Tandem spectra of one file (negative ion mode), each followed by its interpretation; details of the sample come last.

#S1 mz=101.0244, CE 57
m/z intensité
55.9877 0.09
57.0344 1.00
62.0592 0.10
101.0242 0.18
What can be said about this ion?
C4H5O3-; most likely C4H6O3 as [M-H]-. No structure assigned. Estimated probability 0.97. Retention 1.5 min.
Candidates for C4H6O3 [M-H]-, with the chance of each: 0.30 Acetoacetic acid, CC(=O)CC(=O)O; 0.08 Succinic acid semialdehyde, O=CCCC(=O)O; 0.06 3-hydroxybut-3-enoic Acid, C=C(O)CC(=O)O; 0.56 not listed

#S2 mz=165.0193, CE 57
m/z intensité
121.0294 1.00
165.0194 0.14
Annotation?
C8H5O4-; most likely C8H6O4 as [M-H]-. No structure assigned. Estimated probability 0.99. Retention 1.7 min.
Candidates for C8H6O4 [M-H]-, with the chance of each: 0.10 Terephthalic acid, O=C(O)c1ccc(C(=O)O)cc1; 0.90 not listed

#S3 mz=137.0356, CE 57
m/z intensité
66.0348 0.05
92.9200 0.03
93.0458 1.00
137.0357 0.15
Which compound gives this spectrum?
C6H5N2O2-; most likely C6H6N2O2 as [M-H]-. No structure assigned. Estimated probability 0.98. Retention 1.7 min.
Candidates for C6H6N2O2 [M-H]-, with the chance of each: 0.22 Urocanic acid, O=C(O)C=Cc1cnc[nH]1; 0.06 2-aminonicotinic acid, Nc1ncccc1C(=O)O; 0.05 2-(2H-pyrimidin-5-ylidene)acetic acid, O=C(O)C=C1C=NCN=C1; 0.04 1H-1,4-diazepine-2-carboxylic acid, O=C(O)C1=CN=CC=CN1; 0.63 not listed

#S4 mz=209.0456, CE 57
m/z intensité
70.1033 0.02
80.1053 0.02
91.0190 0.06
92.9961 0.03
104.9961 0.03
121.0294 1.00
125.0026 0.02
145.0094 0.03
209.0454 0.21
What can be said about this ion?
C10H9O5-; most likely C10H10O5 as [M-H]-. No structure assigned. Likely class: Benzene and substituted derivatives. Estimated probability 0.99. Retention 1.7 min.
Candidates for C10H10O5 [M-H]-, with the chance of each: 0.45 4-[(2-hydroxyethoxy)carbonyl]benzoic acid, O=C(O)c1ccc(C(=O)OCCO)cc1; 0.03 O=C1OCCOC(O)(O)c2ccc1cc2; 0.52 not listed

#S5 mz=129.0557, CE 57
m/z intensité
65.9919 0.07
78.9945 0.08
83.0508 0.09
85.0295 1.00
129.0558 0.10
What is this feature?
Composition C6H9O3-; not identified further. Estimated probability 1.00. Retention 1.7 min.

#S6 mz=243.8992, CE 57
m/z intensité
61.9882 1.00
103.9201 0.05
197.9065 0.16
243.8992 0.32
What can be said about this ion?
No annotation. Retention 1.8 min.

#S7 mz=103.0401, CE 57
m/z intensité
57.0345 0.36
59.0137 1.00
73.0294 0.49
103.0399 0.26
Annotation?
Composition C4H7O3-; not identified further. Likely class: Organooxygen compounds. Estimated probability 1.00. Retention 1.8 min.

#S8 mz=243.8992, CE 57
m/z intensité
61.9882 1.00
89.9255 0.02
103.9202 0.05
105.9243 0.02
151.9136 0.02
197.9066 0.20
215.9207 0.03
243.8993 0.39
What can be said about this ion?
No annotation. Retention 2.0 min.

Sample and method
Source: Homo sapiens; Rickettsia parkeri
Instrument: Thermo Q Exactive HF hybrid Orbitrap
Preparation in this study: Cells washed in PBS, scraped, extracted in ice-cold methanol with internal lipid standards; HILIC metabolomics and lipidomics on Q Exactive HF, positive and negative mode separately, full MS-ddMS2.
This injection: material: A549 cells; treatment: Rickettsia parkeri infection; time: 4 days; strain: A549; genotype: Rickettsia parkeri & human
Title: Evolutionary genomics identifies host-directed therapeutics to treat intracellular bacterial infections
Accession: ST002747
